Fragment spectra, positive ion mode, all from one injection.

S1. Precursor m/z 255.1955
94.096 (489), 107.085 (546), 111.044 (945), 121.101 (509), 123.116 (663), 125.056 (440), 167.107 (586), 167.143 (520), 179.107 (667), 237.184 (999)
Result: C15H27O3+; most likely C15H26O3 as [M+H]+. No structure assigned. Confidence 0.92. It comes off at 1.2 min. Energy setting: 30.
Candidates for C15H26O3 [M+H]+, with the chance of each: 4-[(2R)-2-hydroxydecyl]-2-methyl-2H-furan-5-one, CCCCCCCCC(O)CC1=CC(C)OC1=O, p=14%; 4-hydroxybut-2-enyl undec-10-enoate, C=CCCCCCCCCC(=O)OCC=CCO, p=5%; 5-hexyl-2-hydroxy-2-pentyluran-3-one, CCCCCCC1=CC(=O)C(O)(CCCCC)O1, p=4%; other, p=77%
Annotated peaks: 237.184 C15H25O2+ (loss of H2O); 167.143 C11H19O+ (loss of C4H8O2); 167.107 C10H15O2+ (loss of C5H12O); 123.116 C9H15+; 121.101 C9H13+; 111.044 C6H7O2+; 107.085 C8H11+

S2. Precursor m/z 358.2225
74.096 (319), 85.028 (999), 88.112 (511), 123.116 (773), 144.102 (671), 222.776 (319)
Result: Composition C18H32NO6+; not identified further. Likely class: Fatty Acyls. Confidence 0.98. It comes off at 1.4 min. Energy setting: 30.
Annotated peaks: 144.102 C7H14NO2+; 123.116 C9H15+; 88.112 C5H14N+; 85.028 C4H5O2+; 74.096 C4H12N+

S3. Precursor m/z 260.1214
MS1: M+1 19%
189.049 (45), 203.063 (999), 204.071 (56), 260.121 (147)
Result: The ion is best explained as C14H18N3S+. It comes off at 1.1 min. Energy setting: 30.
Annotated peaks: 260.121 C14H18N3S+ precursor; 203.063 C11H11N2S+ (loss of C3H7N)

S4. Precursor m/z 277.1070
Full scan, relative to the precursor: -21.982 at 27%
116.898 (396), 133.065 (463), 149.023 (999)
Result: Composition C15H17O5+; not identified further. Confidence 0.98. It comes off at 1.2 min. Energy setting: 30.
Annotated peaks: 149.023 C8H5O3+; 133.065 C9H9O+

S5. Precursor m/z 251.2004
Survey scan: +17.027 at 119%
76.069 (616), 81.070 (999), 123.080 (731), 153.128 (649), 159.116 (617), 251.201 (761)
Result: Composition C16H27O2+; not identified further. Confidence 0.92. It comes off at 1.3 min. Energy setting: 30.
Candidates for C16H26O2 [M+H]+, with the chance of each: 1-methoxy-4,4,8-trimethyltricyclo[6.3.1.02,5]dodecan-9-one, COC12CCC(=O)C(C)(CCC3C1CC3(C)C)C2, p=18%; CC1CC2C3C(CC1O)C1C2C1C3OC(C)(C)C, p=10%; other, p=72%
Annotated peaks: 251.201 C16H27O2+ precursor; 153.128 C10H17O+ (loss of C6H10O); 123.080 C8H11O+; 81.070 C6H9+

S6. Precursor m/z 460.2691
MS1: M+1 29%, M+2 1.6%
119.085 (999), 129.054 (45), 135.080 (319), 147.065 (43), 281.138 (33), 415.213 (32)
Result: Level 4: C26H38NO6+. It comes off at 1.4 min. Energy setting: 30.
Annotated peaks: 147.065 C6H11O4+; 135.080 C9H11O+; 129.054 C6H9O3+; 119.085 C9H11+

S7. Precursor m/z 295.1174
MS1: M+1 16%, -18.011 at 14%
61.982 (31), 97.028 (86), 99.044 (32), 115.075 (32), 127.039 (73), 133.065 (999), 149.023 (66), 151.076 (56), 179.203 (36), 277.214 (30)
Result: Composition C15H19O6+; not identified further. Confidence 0.99. It comes off at 1.2 min. Energy setting: 30.
Annotated peaks: 151.076 C9H11O2+; 149.023 C8H5O3+; 133.065 C9H9O+; 127.039 C6H7O3+; 97.028 C5H5O2+

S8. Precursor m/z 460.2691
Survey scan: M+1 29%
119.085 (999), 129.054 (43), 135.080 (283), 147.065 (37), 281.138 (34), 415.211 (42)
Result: Level 4: C26H38NO6+. It comes off at 1.3 min. Energy setting: 30.
Annotated peaks: 415.211 C24H31O6+ (loss of C2H7N); 135.080 C9H11O+; 129.054 C6H9O3+; 119.085 C9H11+

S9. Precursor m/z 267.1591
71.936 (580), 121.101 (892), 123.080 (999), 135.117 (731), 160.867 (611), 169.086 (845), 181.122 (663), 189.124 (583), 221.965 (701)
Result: Composition C15H23O4+; not identified further. Confidence 0.91. It comes off at 1.4 min. Energy setting: 30.
Candidates for C15H22O4 [M+H]+, with the chance of each: CC(=O)C=CC12OC1(C)C(OC(C)=O)CCC2(C)C, p=16%; C=C(C)C(=O)OC1C(C)CC2C(C)C(=O)OC1C2C, p=4%; other, p=80%
Annotated peaks: 181.122 C11H17O2+ (loss of C4H6O2); 169.086 C9H13O3+ (loss of C6H10O); 135.117 C10H15+; 123.080 C8H11O+; 121.101 C9H13+

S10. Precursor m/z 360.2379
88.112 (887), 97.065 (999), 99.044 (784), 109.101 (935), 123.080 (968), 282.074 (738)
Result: Composition C18H34NO6+; not identified further. This ion alone may not settle the call. Confidence 0.95. It comes off at 1.3 min. Energy setting: 30.
Annotated peaks: 123.080 C8H11O+; 109.101 C8H13+; 99.044 C5H7O2+; 97.065 C6H9O+; 88.112 C5H14N+

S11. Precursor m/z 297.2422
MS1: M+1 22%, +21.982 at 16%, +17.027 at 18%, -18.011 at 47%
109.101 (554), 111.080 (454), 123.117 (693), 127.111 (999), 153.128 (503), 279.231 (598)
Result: Composition C18H33O3+; not identified further. Confidence 0.99. It comes off at 1.4 min. Energy setting: 30.
Annotated peaks: 279.231 C18H31O2+ (loss of H2O); 153.128 C10H17O+; 127.111 C8H15O+; 123.117 C9H15+; 111.080 C7H11O+; 109.101 C8H13+

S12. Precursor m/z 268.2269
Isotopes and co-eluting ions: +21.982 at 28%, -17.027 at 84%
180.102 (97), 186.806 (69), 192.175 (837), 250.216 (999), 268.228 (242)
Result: Composition C16H30NO2+; not identified further. Confidence 0.99. It comes off at 1.3 min. Energy setting: 30.
Annotated peaks: 268.228 C16H30NO2+ precursor; 250.216 C16H28NO+ (loss of H2O); 192.175 C13H22N+ (loss of C3H8O2)

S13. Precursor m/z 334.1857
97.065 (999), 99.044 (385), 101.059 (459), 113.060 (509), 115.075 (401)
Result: Composition C15H28NO7+; not identified further. Confidence 0.93. It comes off at 1.2 min. Energy setting: 30.
Annotated peaks: 115.075 C6H11O2+; 113.060 C6H9O2+; 101.059 C5H9O2+; 99.044 C5H7O2+; 97.065 C6H9O+

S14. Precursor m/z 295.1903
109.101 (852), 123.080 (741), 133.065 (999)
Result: Composition C17H27O4+; not identified further. Confidence 0.96. It comes off at 1.4 min. Energy setting: 30.
Annotated peaks: 133.065 C9H9O+; 123.080 C8H11O+; 109.101 C8H13+

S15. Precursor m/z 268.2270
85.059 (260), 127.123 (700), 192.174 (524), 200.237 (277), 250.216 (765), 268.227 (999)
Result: Composition C16H30NO2+; not identified further. Confidence 1.00. It comes off at 1.0 min. Energy setting: 30.
Annotated peaks: 268.227 C16H30NO2+ precursor; 250.216 C16H28NO+ (loss of H2O); 192.174 C13H22N+ (loss of C3H8O2)

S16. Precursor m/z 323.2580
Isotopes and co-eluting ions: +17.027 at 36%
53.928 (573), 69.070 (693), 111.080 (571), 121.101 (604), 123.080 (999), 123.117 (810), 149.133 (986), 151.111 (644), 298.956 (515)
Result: Composition C20H35O3+; not identified further. Confidence 0.99. It comes off at 1.3 min. Energy setting: 30.
Candidates for C20H34O3 [M+H]+, with the chance of each: CCCc1oc(CCCCCCCCCCC(=O)O)c(C)c1C, p=28%; CCCCCc1oc(CCCCCCCCC(=O)O)c(C)c1C, p=4%; 7-(5-heptyl-3,4-dimethylfuran-2-yl)heptanoic acid, CCCCCCCc1oc(CCCCCCC(=O)O)c(C)c1C, p=4%; other, p=64%
Annotated peaks: 151.111 C10H15O+; 149.133 C11H17+; 123.117 C9H15+; 123.080 C8H11O+; 121.101 C9H13+; 111.080 C7H11O+; 69.070 C5H9+

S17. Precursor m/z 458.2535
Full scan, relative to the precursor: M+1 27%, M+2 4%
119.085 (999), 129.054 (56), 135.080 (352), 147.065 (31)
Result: Formula only (level 4): ion C26H36NO6+; adduct uncertain. It comes off at 1.1 min. Energy setting: 30.
Annotated peaks: 135.080 C9H11O+; 129.054 C6H9O3+; 119.085 C9H11+

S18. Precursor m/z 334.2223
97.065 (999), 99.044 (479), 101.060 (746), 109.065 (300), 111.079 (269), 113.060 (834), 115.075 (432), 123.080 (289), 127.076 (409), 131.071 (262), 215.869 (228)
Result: Composition C16H32NO6+; not identified further. Confidence 0.95. It comes off at 1.4 min. Energy setting: 30.
Annotated peaks: 131.071 C6H11O3+; 127.076 C7H11O2+; 123.080 C8H11O+; 115.075 C6H11O2+; 113.060 C6H9O2+; 111.079 C7H11O+; 109.065 C7H9O+; 101.060 C5H9O2+; 99.044 C5H7O2+; 97.065 C6H9O+

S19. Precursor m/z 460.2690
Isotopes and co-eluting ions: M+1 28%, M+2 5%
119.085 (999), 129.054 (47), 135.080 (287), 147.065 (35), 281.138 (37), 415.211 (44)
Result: Precursor ion composition C26H38NO6+; no structure assigned. It comes off at 1.1 min. Energy setting: 30.
Annotated peaks: 415.211 C24H31O6+ (loss of C2H7N); 135.080 C9H11O+; 129.054 C6H9O3+; 119.085 C9H11+

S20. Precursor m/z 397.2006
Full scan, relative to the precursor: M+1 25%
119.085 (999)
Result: Composition C24H29O5+; not identified further. Confidence 0.96. It comes off at 1.1 min. Energy setting: 30.
Candidates for C24H30O6 [M+H-H2O]+, with the chance of each: Dimethyldibenzylidene sorbitol, Cc1ccc(C2OC3COC(c4ccc(C)c(C)c4)OC3C(C(O)CO)O2)cc1C, p=21%; Cc1ccc(C)c(C2OC3COC(c4cc(C)ccc4C)OC3C(C(O)CO)O2)c1, p=7%; other, p=72%
Annotated peaks: 119.085 C9H11+

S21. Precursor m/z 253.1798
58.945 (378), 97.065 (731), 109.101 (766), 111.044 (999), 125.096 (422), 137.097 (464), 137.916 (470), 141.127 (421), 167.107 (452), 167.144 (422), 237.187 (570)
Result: Composition C15H25O3+; not identified further. Confidence 0.91. It comes off at 1.4 min. Energy setting: 30.
Annotated peaks: 167.144 C11H19O+ (loss of C4H6O2); 167.107 C10H15O2+ (loss of C5H10O); 141.127 C9H17O+; 137.097 C9H13O+; 125.096 C8H13O+; 111.044 C6H7O2+; 109.101 C8H13+; 97.065 C6H9O+

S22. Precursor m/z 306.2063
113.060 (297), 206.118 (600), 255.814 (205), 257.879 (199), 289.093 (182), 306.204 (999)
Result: Composition C18H28NO3+; not identified further. Confidence 0.90. It comes off at 1.0 min. Energy setting: 30.
Annotated peaks: 306.204 C18H28NO3+ precursor; 206.118 C12H16NO2+; 113.060 C6H9O2+

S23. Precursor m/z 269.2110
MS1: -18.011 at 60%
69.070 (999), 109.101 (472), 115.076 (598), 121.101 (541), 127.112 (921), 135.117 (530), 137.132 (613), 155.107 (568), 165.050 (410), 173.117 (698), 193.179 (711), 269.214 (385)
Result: Composition C16H29O3+; not identified further. Confidence 0.98. It comes off at 1.2 min. Energy setting: 30.
Annotated peaks: 173.117 C9H17O3+ (loss of C7H12); 155.107 C9H15O2+; 137.132 C10H17+; 135.117 C10H15+; 127.112 C8H15O+; 121.101 C9H13+; 115.076 C6H11O2+; 109.101 C8H13+; 69.070 C5H9+

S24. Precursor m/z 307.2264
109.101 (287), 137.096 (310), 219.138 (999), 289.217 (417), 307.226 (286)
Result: C19H31O3+; most likely C19H30O3 as [M+H]+. No structure assigned. Confidence 0.96. It comes off at 1.2 min. Energy setting: 30.
Annotated peaks: 307.226 C19H31O3+ precursor; 289.217 C19H29O2+ (loss of H2O); 219.138 C14H19O2+ (loss of C5H12O); 137.096 C9H13O+; 109.101 C8H13+

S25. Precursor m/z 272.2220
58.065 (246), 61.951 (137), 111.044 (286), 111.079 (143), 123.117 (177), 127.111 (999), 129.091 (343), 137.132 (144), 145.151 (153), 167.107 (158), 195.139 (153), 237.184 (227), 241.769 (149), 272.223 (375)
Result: Composition C15H30NO3+; not identified further. Confidence 1.00. It comes off at 1.1 min. Energy setting: 30.
Annotated peaks: 272.223 C15H30NO3+ precursor; 237.184 C15H25O2+ (loss of H2O + NH3); 137.132 C10H17+; 129.091 C7H13O2+; 127.111 C8H15O+; 123.117 C9H15+; 111.079 C7H11O+; 111.044 C6H7O2+

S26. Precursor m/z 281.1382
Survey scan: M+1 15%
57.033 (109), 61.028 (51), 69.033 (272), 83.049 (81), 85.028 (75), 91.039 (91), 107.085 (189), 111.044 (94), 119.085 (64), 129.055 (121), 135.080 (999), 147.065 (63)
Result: Composition C15H21O5+; not identified further. Confidence 1.00. It comes off at 1.1 min. Energy setting: 30.
Candidates for C15H22O6 [M+H-H2O]+, with the chance of each: Cc1ccc(C2OC(CO)C(O)C(C(O)CO)O2)cc1C, p=27%; Cc1ccc(C2OCC(O)C(C(O)C(O)CO)O2)cc1C, p=9%; Cc1ccc(C2OCC(O)C(C(O)C(O)CO)O2)c(C)c1, p=7%; other, p=57%
Annotated peaks: 147.065 C6H11O4+; 135.080 C9H11O+; 129.055 C6H9O3+; 119.085 C9H11+; 111.044 C6H7O2+; 107.085 C8H11+; 91.039 C3H7O3+; 85.028 C4H5O2+; 83.049 C5H7O+; 69.033 C4H5O+; 61.028 C2H5O2+; 57.033 C3H5O+

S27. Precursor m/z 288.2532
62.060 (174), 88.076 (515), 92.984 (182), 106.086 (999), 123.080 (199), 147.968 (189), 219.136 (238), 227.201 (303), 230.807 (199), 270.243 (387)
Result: [M+H]+ of C16H33NO3: Lauryl diethanolamide, CCCCCCCCCCCC(=O)N(CCO)CCO, or an isomer much like it. Likely class: Fatty Acyls. Confidence 0.93. It comes off at 1.4 min. Energy setting: 30.
Candidates for C16H33NO3 [M+H]+, with the chance of each: Lauryl diethanolamide, CCCCCCCCCCCC(=O)N(CCO)CCO, p=15%; other, p=85%
Annotated peaks: 123.080 C8H11O+; 106.086 C4H12NO2+; 88.076 C4H10NO+; 62.060 C2H8NO+

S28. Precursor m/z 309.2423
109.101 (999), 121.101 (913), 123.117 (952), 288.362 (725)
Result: Composition C19H33O3+; not identified further. Confidence 0.97. It comes off at 1.1 min. Energy setting: 30.
Annotated peaks: 123.117 C9H15+; 121.101 C9H13+; 109.101 C8H13+

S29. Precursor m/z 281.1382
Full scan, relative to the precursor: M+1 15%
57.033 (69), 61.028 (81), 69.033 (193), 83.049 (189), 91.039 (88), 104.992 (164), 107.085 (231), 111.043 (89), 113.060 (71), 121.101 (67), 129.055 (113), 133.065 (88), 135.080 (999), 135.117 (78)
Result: Composition C15H21O5+; not identified further. Confidence 1.00. It comes off at 1.3 min. Energy setting: 30.
Candidates for C15H22O6 [M+H-H2O]+, with the chance of each: Cc1ccc(C2OC(CO)C(O)C(C(O)CO)O2)cc1C, p=27%; Cc1ccc(C2OCC(O)C(C(O)C(O)CO)O2)cc1C, p=9%; Cc1ccc(C2OCC(O)C(C(O)C(O)CO)O2)c(C)c1, p=7%; other, p=57%
Annotated peaks: 135.117 C10H15+; 135.080 C9H11O+; 133.065 C9H9O+; 129.055 C6H9O3+; 121.101 C9H13+; 113.060 C6H9O2+; 111.043 C6H7O2+; 107.085 C8H11+; 91.039 C3H7O3+; 83.049 C5H7O+; 69.033 C4H5O+; 61.028 C2H5O2+; 57.033 C3H5O+

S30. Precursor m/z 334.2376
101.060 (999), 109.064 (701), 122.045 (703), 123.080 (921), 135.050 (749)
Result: Composition C20H32NO3+; not identified further. Confidence 0.91. It comes off at 1.3 min. Energy setting: 30.
Annotated peaks: 123.080 C8H11O+; 109.064 C7H9O+; 101.060 C5H9O2+

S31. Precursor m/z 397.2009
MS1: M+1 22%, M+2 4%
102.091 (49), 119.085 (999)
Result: Composition C24H29O5+; not identified further. Confidence 0.96. It comes off at 1.3 min. Energy setting: 30.
Annotated peaks: 119.085 C9H11+

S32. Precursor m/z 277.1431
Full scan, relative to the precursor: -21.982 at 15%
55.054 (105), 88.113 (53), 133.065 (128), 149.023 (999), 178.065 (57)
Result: Composition C16H21O4+; not identified further. Confidence 0.97. It comes off at 1.1 min. Energy setting: 30.
Annotated peaks: 149.023 C8H5O3+; 133.065 C9H9O+; 55.054 C4H7+

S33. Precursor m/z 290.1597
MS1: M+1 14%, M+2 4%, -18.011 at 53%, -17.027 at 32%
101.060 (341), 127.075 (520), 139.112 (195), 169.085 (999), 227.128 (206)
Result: C13H24NO6+; most likely C13H20O6 as [M+NH4]+. No structure assigned. Confidence 0.91. It comes off at 1.4 min. Energy setting: 30.
Annotated peaks: 227.128 C12H19O4+ (loss of CH5NO2); 169.085 C9H13O3+; 139.112 C9H15O+; 127.075 C7H11O2+; 101.060 C5H9O2+

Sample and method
Organism: Caenorhabditis elegans
Acquired on: Thermo Orbitrap ID-X Tribrid
Material: whole worms (day 1 adults)
Time: day 1 adult
Medium: NGM plates with OP50, 51 mM NaCl
Genotype: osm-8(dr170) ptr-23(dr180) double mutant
Method: positive mode lipidomics, C18
Sample: sample source: C.Elegans tissue
Study: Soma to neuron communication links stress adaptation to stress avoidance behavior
